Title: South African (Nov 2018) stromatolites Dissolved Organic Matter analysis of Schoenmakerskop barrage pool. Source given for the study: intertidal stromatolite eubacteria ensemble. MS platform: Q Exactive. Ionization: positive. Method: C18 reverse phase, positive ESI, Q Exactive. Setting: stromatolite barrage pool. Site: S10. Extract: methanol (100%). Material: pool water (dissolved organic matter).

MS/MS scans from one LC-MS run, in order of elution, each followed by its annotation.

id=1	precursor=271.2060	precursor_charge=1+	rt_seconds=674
81.0700 | 31 = C6H9+
93.0699 | 36 = C7H9+
95.0856 | 70 = C7H11+
105.0697 | 34 = C8H9+
107.0855 | 50 = C8H11+
109.1012 | 46 = C8H13+
119.0857 | 68 = C9H11+
121.1012 | 93
123.1167 | 56 = C9H15+
131.0855 | 85 = C10H11+
133.1010 | 47 = C10H13+
135.1165 | 19 = C10H15+
145.1015 | 32 = C11H13+
147.1168 | 65 = C11H15+
149.0958 | 52 = C10H13O+
157.1012 | 25 = C12H13+
158.1541 | 55
159.1167 | 22 = C12H15+
159.1575 | 73
165.1275 | 26 = C11H17O+
173.1319 | 24 = C13H17+ (C6H10O lost)
175.1482 | 40 = C13H19+ (C6H8O lost)
183.1167 | 19 = C14H15+ (C5H12O lost)
187.1476 | 26 = C14H19+ (C5H8O lost)
197.1319 | 28 = C15H17+ (C4H10O lost)
215.1431 | 19 = C15H19O+ (C4H8 lost)
253.1949 | 26 = C19H25+ (H2O lost)
271.2054 | 100 = C19H27O+ precursor
Call: Ion formula C19H27O+; adduct and structure open. (p = 1.00)

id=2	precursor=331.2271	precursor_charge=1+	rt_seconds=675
81.0701 | 6 = C6H9+
93.0698 | 3 = C7H9+
95.0855 | 4 = C7H11+
97.1013 | 4 = C7H13+
105.0700 | 3 = C8H9+
107.0855 | 3 = C8H11+
113.0962 | 3 = C7H13O+
119.0856 | 3 = C9H11+
121.1009 | 3
159.1167 | 3 = C12H15+
183.1172 | 4 = C14H15+
197.1329 | 3 = C15H17+
207.1381 | 4 = C13H19O2+
211.1483 | 4 = C16H19+
219.1016 | 30 = C13H15O3+
229.1226 | 4 = C15H17O2+
233.1169 | 7 = C14H17O3+ (C7H14 lost)
234.1252 | 47 = C14H18O3+•
239.1433 | 15
241.1586 | 3 = C17H21O+ (C4H10O2 lost)
243.1382 | 5 = C16H19O2+ (C5H12O lost)
253.1948 | 10 = C19H25+ (C2H6O3 lost)
257.1537 | 3 = C17H21O2+ (C4H10O lost)
261.1484 | 12 = C16H21O3+ (C5H10 lost)
271.2050 | 11 = C19H27O+ (C2H4O2 lost)
281.1909 | 9
299.2007 | 47 = C20H27O2+ (CH4O lost)
331.2270 | 100 = C21H31O3+ precursor
Call: Ion formula C21H31O3+; adduct and structure open. (p = 1.00)

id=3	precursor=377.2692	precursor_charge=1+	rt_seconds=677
79.0543 | 2
81.0700 | 4 = C6H9+
83.0856 | 2
85.0649 | 18 = C5H9O+
93.0699 | 4 = C7H9+
95.0855 | 4 = C7H11+
97.0647 | 5 = C6H9O+
107.0855 | 5 = C8H11+
109.0648 | 3
121.1012 | 3
135.1167 | 16 = C10H15+
145.1012 | 2
149.0598 | 2
151.0754 | 2
153.1274 | 10 = C10H17O+
163.1117 | 4
165.1271 | 3
177.1274 | 3
191.1065 | 22 = C12H15O2+
193.1224 | 3
203.1431 | 5 = C14H19O+
231.1589 | 15 = C12H23O4+
261.1849 | 100 = C17H25O2+
293.2101 | 3
317.2477 | 4
345.2423 | 29 = C22H33O3+ (CH4O lost)
377.2692 | 13 = C23H37O4+ precursor
Call: C23H37O4+; most likely C23H36O4 as [M+H]+. No structure assigned. (p = 0.90)

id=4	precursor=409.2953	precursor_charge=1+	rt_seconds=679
81.0699 | 23 = C6H9+
85.1013 | 25 = C6H13+
89.0597 | 90
90.0628 | 20
93.0699 | 20 = C7H9+
95.0855 | 35 = C7H11+
105.0700 | 15 = C8H9+
107.0854 | 31 = C8H11+
109.1013 | 19 = C8H13+
119.0854 | 20 = C9H11+
121.1010 | 23
123.1167 | 14 = C9H15+
133.0858 | 48
133.1008 | 17 = C10H13+
134.0894 | 22
135.1168 | 21 = C10H15+
147.1170 | 17 = C11H15+
159.1173 | 14 = C12H15+
173.1324 | 14 = C13H17+
191.1060 | 14 = C12H15O2+
195.1226 | 85 = C8H19O5+
196.1260 | 47
199.1119 | 18 = C14H15O+
231.1592 | 21 = C12H23O4+
289.2163 | 100 = C19H29O2+
345.2426 | 54 = C22H33O3+ (C2H8O2 lost)
377.2678 | 27 = C23H37O4+ (CH4O lost)
391.2995 | 29
Call: C24H41O5+; most likely C24H40O5 as [M+H]+. No structure assigned. (p = 0.92)

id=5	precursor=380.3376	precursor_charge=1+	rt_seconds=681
77.0599 | 5 = C3H9O2+
83.0856 | 6 = C6H11+
85.0650 | 3
85.1014 | 31 = C6H13+
86.0601 | 24
87.0441 | 47 = C4H7O2+
89.0598 | 100
95.0856 | 5 = C7H11+
97.1012 | 6 = C7H13+
99.1169 | 3
103.0753 | 60 = C5H11O2+
107.0702 | 7 = C4H11O3+
111.1166 | 5 = C8H15+
115.0752 | 8 = C6H11O2+
130.0866 | 3
131.0701 | 6 = C6H11O3+
133.0860 | 22
135.1172 | 4
142.1595 | 3
147.1015 | 62 = C7H15O3+
151.0963 | 3
153.1271 | 3
163.0963 | 23 = C7H15O4+
177.1122 | 7
195.1225 | 17 = C8H19O5+
257.2473 | 13
316.2848 | 29 = C18H38NO3+ (C2H8O2 lost)
363.3103 | 21 = C20H43O5+ (NH3 lost)
Call: Ion formula C20H46NO5+; adduct and structure open. Likely class: Organooxygen compounds. (p = 0.98)

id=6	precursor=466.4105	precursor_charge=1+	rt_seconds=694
81.0701 | 10 = C6H9+
83.0856 | 6 = C6H11+
85.0647 | 7 = C5H9O+
85.1013 | 10 = C6H13+
89.0597 | 100
93.0698 | 8 = C7H9+
95.0855 | 10 = C7H11+
107.0853 | 8 = C8H11+
109.0651 | 6 = C7H9O+
109.1011 | 4 = C8H13+
111.0803 | 4
119.0855 | 9 = C9H11+
121.1012 | 7
123.1167 | 5 = C9H15+
125.0958 | 12 = C8H13O+
133.0857 | 74
135.1169 | 5 = C10H15+
145.1012 | 6 = C11H13+
147.1166 | 4
151.0963 | 5 = C6H15O4+
157.1013 | 4
159.1169 | 5 = C12H15+
165.1272 | 8 = C11H17O+
177.1130 | 13
177.1263 | 4
195.1221 | 5 = C8H19O5+
239.1487 | 70 = C10H23O6+
449.3817 | 8
Call: C25H56NO6+; most likely C25H52O6 as [M+NH4]+. No structure assigned. Likely class: Organooxygen compounds. (p = 0.92).
Chance of each structure for C25H52O6 [M+NH4]+: CCCCCCCCCCCCCCCOCCOCCOCCOCCOCCO: 53%; other: 47%

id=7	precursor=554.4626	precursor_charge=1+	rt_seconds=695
81.0699 | 4
83.0857 | 6 = C6H11+
85.1012 | 19 = C6H13+
87.0440 | 3
89.0597 | 100
93.0699 | 3
95.0854 | 4
97.1010 | 5 = C7H13+
105.0698 | 3
107.0704 | 3
107.0855 | 3
111.1168 | 4
117.0910 | 6 = C6H13O2+
119.0854 | 3
133.0858 | 57
145.1011 | 2
147.1166 | 2
165.1272 | 2
177.1121 | 18
221.1379 | 3
239.1486 | 2
299.2935 | 4 = C19H39O2+
327.2007 | 13 = C14H31O8+
343.3197 | 4
418.9931 | 4
537.4352 | 13 = C29H61O8+ (NH3 lost)
Call: C29H64NO8+; most likely C29H60O8 as [M+NH4]+. No structure assigned. Likely class: Organooxygen compounds. (p = 0.97).
Chance of each structure for C29H60O8 [M+NH4]+: CCCCCCCCCCCCCCCOCCOCCOCCOCCOCCOCCOCCO: 48%; other: 52%

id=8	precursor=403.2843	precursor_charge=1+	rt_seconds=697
81.0334 | 4 = C5H5O+
81.0699 | 3
95.0490 | 2
95.0853 | 4 = C7H11+
107.0853 | 2
109.1012 | 5 = C8H13+
119.0856 | 2
123.0802 | 2
123.1169 | 3
133.1012 | 3
137.0957 | 4
145.1003 | 2
151.1115 | 100 = C10H15O+
165.1273 | 5 = C11H17O+
175.1477 | 3
179.1064 | 41 = C11H15O2+
191.1430 | 23 = C13H19O+
207.1376 | 5 = C13H19O2+
209.1172 | 6 = C12H17O3+
211.1327 | 13 = C12H19O3+
219.1377 | 16 = C14H19O2+
221.1528 | 2
353.2461 | 4
371.2570 | 21 = C24H35O3+ (CH4O lost)
385.2727 | 9 = C25H37O3+ (H2O lost)
403.2839 | 6 = C25H39O4+ precursor
Call: Ion formula C25H39O4+; adduct and structure open. (p = 0.94)

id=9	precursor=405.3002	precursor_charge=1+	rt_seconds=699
79.0544 | 7 = C6H7+
81.0701 | 28 = C6H9+
83.0857 | 15 = C6H11+
85.0648 | 18 = C5H9O+
93.0699 | 12 = C7H9+
95.0853 | 27 = C7H11+
97.0650 | 6 = C6H9O+
97.1010 | 8 = C7H13+
107.0855 | 15 = C8H11+
109.0648 | 6 = C7H9O+
109.1011 | 9 = C8H13+
119.0855 | 9 = C9H11+
121.1013 | 21
123.1167 | 9 = C9H15+
135.0802 | 9 = C9H11O+
151.1122 | 7 = C10H15O+
163.1481 | 24 = C12H19+
173.1323 | 16 = C13H17+
177.1274 | 19 = C12H17O+
181.1581 | 16 = C12H21O+
191.1066 | 38 = C12H15O2+
191.1428 | 8 = C13H19O+
203.1429 | 26 = C14H19O+
259.1901 | 40 = C14H27O4+
289.2162 | 100 = C19H29O2+
345.2792 | 8 = C23H37O2+ (C2H4O2 lost)
373.2731 | 57 = C24H37O3+ (CH4O lost)
405.3002 | 16 = C25H41O4+ precursor
Call: Ion formula C25H41O4+; adduct and structure open. (p = 0.97)

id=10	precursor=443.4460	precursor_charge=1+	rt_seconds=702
81.0700 | 91 = C6H9+
83.0857 | 76 = C6H11+
85.0648 | 10 = C5H9O+
85.1011 | 12 = C6H13+
93.0699 | 24 = C7H9+
95.0855 | 87 = C7H11+
97.1011 | 100 = C7H13+
107.0852 | 21 = C8H11+
109.1012 | 77 = C8H13+
111.1168 | 56 = C8H15+
119.0857 | 15
121.1011 | 19
123.1163 | 41 = C9H15+
125.1326 | 19 = C9H17+
133.1010 | 21
135.1168 | 23 = C10H15+
137.1327 | 16 = C10H17+
145.1010 | 10
149.1328 | 12 = C11H17+
159.1163 | 11
161.1323 | 10
163.1484 | 13 = C12H19+
165.0908 | 10
165.1270 | 10
233.1539 | 10
407.3740 | 10
407.4260 | 20
425.3398 | 17
Call: C28H59O3+; most likely C28H58O3 as [M+H]+. No structure assigned. Likely class: Fatty Acyls. (p = 0.94).
Chance of each structure for C28H58O3 [M+H]+: octacosane-1,10,28-triol, OCCCCCCCCCCCCCCCCCCC(O)CCCCCCCCCO: 17%; octacosane-1,3,27-triol, CC(O)CCCCCCCCCCCCCCCCCCCCCCCC(O)CCO: 6%; other: 77%

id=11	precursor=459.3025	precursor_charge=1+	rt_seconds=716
95.0491 | 3
235.0517 | 60 = C12H12O3P+
291.1142 | 68 = C16H20O3P+
347.1769 | 100 = C20H28O3P+
403.2393 | 17 = C24H36O3P+ (C4H8 lost)
Call: C28H44O3P+; most likely C28H43O3P as [M+H]+. No structure assigned. Likely class: Benzene and substituted derivatives. (p = 0.90).
Chance of each structure for C28H43O3P [M+H]+: bis(2,4-ditert-butylphenyl) hydrogen phosphite, CC(C)(C)c1ccc(OP(O)Oc2ccc(C(C)(C)C)cc2C(C)(C)C)c(C(C)(C)C)c1: 49%; bis(3,5-ditert-butylphenyl) hydrogen phosphite, CC(C)(C)c1cc(OP(O)Oc2cc(C(C)(C)C)cc(C(C)(C)C)c2)cc(C(C)(C)C)c1: 3%; bis(3,4-ditert-butylphenyl) hydrogen phosphite, CC(C)(C)c1ccc(OP(O)Oc2ccc(C(C)(C)C)c(C(C)(C)C)c2)cc1C(C)(C)C: 3%; other: 45%

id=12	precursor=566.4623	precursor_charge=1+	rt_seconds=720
79.0545 | 5 = C6H7+
81.0700 | 12 = C6H9+
83.0856 | 6 = C6H11+
85.0650 | 6 = C5H9O+
89.0597 | 75
93.0701 | 9 = C7H9+
95.0493 | 7 = C6H7O+
95.0855 | 12 = C7H11+
97.0647 | 5 = C6H9O+
97.1011 | 5 = C7H13+
105.0697 | 4 = C8H9+
107.0854 | 10 = C8H11+
109.1010 | 11 = C8H13+
119.0857 | 10 = C9H11+
121.1012 | 8
123.1169 | 7 = C9H15+
133.0858 | 58
135.1168 | 8 = C10H15+
145.1008 | 7 = C11H13+
147.1167 | 6 = C11H15+
149.1331 | 4 = C11H17+
157.1007 | 6 = C12H13+
159.1166 | 4 = C12H15+
173.1325 | 5 = C13H17+
175.1477 | 5 = C13H19+
177.1115 | 6
239.1486 | 88 = C10H23O6+
311.2937 | 100 = C20H39O2+
Call: C30H64NO8+; most likely C30H60O8 as [M+NH4]+. No structure assigned. Likely class: Fatty Acyls. (p = 0.94).
Chance of each structure for C30H60O8 [M+NH4]+: CCCCCCCCCCCCCCCCCC(=O)OCCOCCOCCOCCOCCOCCO: 26%; CCCCCCCCCCCCCCCCC(CCOCCOCCOCCOCCOCCO)C(=O)O: 5%; other: 69%

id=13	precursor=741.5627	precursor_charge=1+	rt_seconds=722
81.0699 | 8 = C6H9+
84.0446 | 21 = C4H6NO+
89.0596 | 20
93.0696 | 8 = C7H9+
95.0854 | 9 = C7H11+
98.0599 | 8 = C5H8NO+
102.0549 | 11 = C4H8NO2+
110.0600 | 20 = C6H8NO+
112.0757 | 18 = C6H10NO+
114.0548 | 10 = C5H8NO2+
130.0499 | 13 = C5H8NO3+
133.0857 | 13
148.0603 | 32 = C5H10NO4+
243.2109 | 7 = C18H27+
261.2214 | 8 = C18H29O+
278.2478 | 100 = C18H32NO+
296.2581 | 53 = C18H34NO2+
407.2904 | 7 = C23H39N2O4+
408.2749 | 34 = C23H38NO5+
425.3009 | 13 = C23H41N2O5+
426.2841 | 7 = C23H40NO6+
576.5001 | 26 = C36H66NO4+
594.5099 | 17 = C36H68NO5+
627.4687 | 9
644.4918 | 20
705.5424 | 20 = C41H73N2O7+ (2 H2O lost)
723.5522 | 46 = C41H75N2O8+ (H2O lost)
741.5570 | 12 = C41H77N2O9+ precursor
Call: Tentative composition C41H77N2O9+. (p = 0.65)

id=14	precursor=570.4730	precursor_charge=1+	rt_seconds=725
81.0699 | 8 = C6H9+
85.0647 | 3
89.0596 | 3
90.0549 | 100 = C3H8NO2+
91.0540 | 4 = C7H7+
93.0697 | 5 = C7H9+
95.0853 | 12 = C7H11+
97.1008 | 3
105.0700 | 5 = C8H9+
107.0853 | 7 = C8H11+
109.1009 | 10 = C8H13+
119.0857 | 4
121.1010 | 6
123.1166 | 8 = C9H15+
133.1010 | 6 = C10H13+
135.1172 | 3
147.1166 | 4 = C11H15+
157.1010 | 3
159.1157 | 3
161.1324 | 4
173.1325 | 3
189.1636 | 10 = C14H21+
207.1740 | 7 = C14H23O+
236.2016 | 4 = C15H26NO+
264.1959 | 3
296.2214 | 44 = C17H30NO3+
314.2326 | 7 = C17H32NO4+
552.5241 | 3
Call: Ion formula C33H64NO6+; adduct and structure open. Likely class: Carboxylic acids and derivatives. (p = 0.99)

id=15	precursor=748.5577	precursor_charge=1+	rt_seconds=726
79.0542 | 4
81.0700 | 5 = C6H9+
83.0856 | 7 = C6H11+
84.0446 | 3
86.0601 | 4
93.0698 | 6 = C7H9+
95.0853 | 11 = C7H11+
97.1010 | 6 = C7H13+
107.0854 | 4 = C8H11+
109.1011 | 5 = C8H13+
121.1013 | 8
135.1168 | 6 = C10H15+
237.2218 | 3
252.2682 | 6 = C17H34N+
254.2483 | 5 = C16H32NO+
264.2683 | 39 = C18H34N+
265.2518 | 12 = C18H33O+
270.2795 | 3
282.2787 | 53 = C18H36NO+
300.2891 | 26 = C18H38NO2+
318.2995 | 6 = C18H40NO3+
518.4929 | 6 = C34H64NO2+
522.4883 | 4 = C33H64NO3+
536.5031 | 32 = C34H66NO3+
540.4990 | 7 = C33H66NO4+
554.5136 | 100 = C34H68NO4+
572.5241 | 56 = C34H70NO5+
730.5435 | 5
Call: C40H78NO11+; most likely C40H77NO11 as [M+H]+. No structure assigned. Likely class: Sphingolipids. (p = 0.96).
Chance of each structure for C40H77NO11 [M+H]+: CCCCCCCCCCCCCCC(O)C(=O)NC(COC1OC(C(=O)O)C(O)C(O)C1O)C(O)C(O)CCCCCCCCCCCCCC (in silico): 15%; CCCCCCCCCCCCCCC(O)C(=O)NC(COC1OC(C(=O)O)C(O)C(O)C1O)C(O)C(O)CCCCCCCCCCCC(C)C (in silico): 4%; other: 81%

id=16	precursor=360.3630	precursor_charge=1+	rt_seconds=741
91.0542 | 35 = C7H7+
103.0393 | 1
119.0857 | 3 = C9H11+
163.0755 | 1
268.2998 | 23 = C18H38N+ (C7H8 lost)
324.3644 | 1
360.3629 | 100 = C25H46N+ precursor
Call: [M]+ of C25H46N: Cetalkonium, CCCCCCCCCCCCCCCC[N+](C)(C)Cc1ccccc1, or an isomer much like it. Likely class: Benzene and substituted derivatives. (p = 0.94).
Chance of each structure for C25H46N [M]+: Cetalkonium, CCCCCCCCCCCCCCCC[N+](C)(C)Cc1ccccc1: 94%; other: 6%

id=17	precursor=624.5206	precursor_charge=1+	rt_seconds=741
81.0700 | 10 = C6H9+
84.0445 | 12 = C4H6NO+
85.0648 | 5 = C5H9O+
93.0698 | 10 = C7H9+
95.0857 | 10 = C7H11+
98.0601 | 9 = C5H8NO+
105.0697 | 6 = C8H9+
107.0857 | 7 = C8H11+
109.0647 | 7 = C7H9O+
110.0601 | 19 = C6H8NO+
112.0757 | 8 = C6H10NO+
114.0550 | 17 = C5H8NO2+
116.0706 | 9 = C5H10NO2+
119.0855 | 6 = C9H11+
121.1012 | 10
135.1169 | 8 = C10H15+
146.0807 | 9 = C6H12NO3+
233.2261 | 6 = C17H29+
243.2107 | 8 = C18H27+
250.2532 | 6 = C17H32N+
261.2213 | 8 = C18H29O+
278.2479 | 46 = C18H32NO+
296.2580 | 29 = C18H34NO2+
310.2740 | 100 = C19H36NO2+
328.2853 | 7 = C19H38NO3+
574.4841 | 15 = C36H64NO4+ (CH6O2 lost)
588.4984 | 31 = C37H66NO4+ (2 H2O lost)
606.5100 | 31 = C37H68NO5+ (H2O lost)
Call: Ion formula C37H70NO6+; adduct and structure open. (p = 0.96)

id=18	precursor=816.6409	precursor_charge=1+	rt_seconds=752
83.0855 | 5 = C6H11+
85.1014 | 16 = C6H13+
87.0440 | 10 = C4H7O2+
88.9756 | 3
89.0597 | 100 = C4H9O2+
91.9074 | 3
97.1010 | 10 = C7H13+
111.1162 | 3
117.0910 | 12 = C6H13O2+
125.0954 | 3
125.8574 | 3
133.0858 | 52 = C6H13O3+
133.9738 | 3
161.1172 | 4
177.1121 | 17 = C8H17O4+
274.7540 | 3
283.1732 | 3
341.3426 | 3
385.3691 | 4
547.0089 | 3
756.7534 | 4
798.5172 | 4
Call: C42H90NO13+; most likely C42H86O13 as [M+NH4]+. No structure assigned. Likely class: Organooxygen compounds. (p = 0.96).
Chance of each structure for C42H86O13 [M+NH4]+: CCCCCCCCCCCCCCCCCCOCCOCCOCCOCCOCCOCCOCCOCCOCCOCCOCCOCCO: 30%; other: 70%

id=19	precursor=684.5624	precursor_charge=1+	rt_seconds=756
83.0855 | 9 = C6H11+
85.1012 | 15 = C6H13+
87.0435 | 4 = C4H7O2+
89.0598 | 100
89.9632 | 3
95.0855 | 6 = C7H11+
97.1012 | 14 = C7H13+
107.0702 | 4 = C4H11O3+
109.1010 | 5 = C8H13+
117.0910 | 7 = C6H13O2+
133.0859 | 55
142.9005 | 4
144.1018 | 7
147.1173 | 4
177.1124 | 24
236.1492 | 43 = C10H22NO5+
385.9659 | 4
402.2472 | 9
420.2583 | 12
447.3545 | 4
447.8116 | 4
473.7488 | 4
474.3743 | 4
500.3983 | 7
667.5349 | 7 = C36H75O10+ (NH3 lost)
Call: Ion formula C36H78NO10+; adduct and structure open. Likely class: Organooxygen compounds. (p = 0.99)

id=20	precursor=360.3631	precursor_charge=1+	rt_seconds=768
91.0542 | 35 = C7H7+
103.0389 | 1
119.0854 | 2 = C9H11+
268.2996 | 23 = C18H38N+ (C7H8 lost)
324.3651 | 1
352.6783 | 1
360.3629 | 100 = C25H46N+ precursor
Call: [M]+ of C25H46N: Cetalkonium, CCCCCCCCCCCCCCCC[N+](C)(C)Cc1ccccc1, or an isomer much like it. (p = 0.94).
Chance of each structure for C25H46N [M]+: Cetalkonium, CCCCCCCCCCCCCCCC[N+](C)(C)Cc1ccccc1: 94%; other: 6%
